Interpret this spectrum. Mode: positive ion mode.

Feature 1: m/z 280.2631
55.054 -- 20 "C4H7+" | 56.050 -- 12 "C3H6N+" | 67.054 -- 14 "C5H7+" | 69.070 -- 16 "C5H9+" | 74.018 -- 4 | 79.054 -- 8 "C6H7+" | 81.070 -- 12 "C6H9+ loss of C12H25NO" | 82.065 -- 6 "C5H8N+ loss of C13H26O" | 93.070 -- 6 "C7H9+ loss of C11H25NO" | 95.085 -- 6 "C7H11+ loss of C11H23NO" | 117.960 -- 13 | 135.970 -- 7 | 193.091 -- 5 | 233.939 -- 5 | 250.253 -- 6 "C17H32N+ loss of CH2O" | 259.035 -- 5 | 280.263 -- 100 "precursor"
Assignment: Composition C18H34NO+; not identified further. Estimated probability 0.96. RT 6.4 min.

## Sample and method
Source: Mus musculus
Mass spectrometer: Q Exactive
Extract: 70% methanol
Material: liver
Study: BAAT knockout mouse metabolome
Tags: Mouse, bile acid, BAAT
Accession: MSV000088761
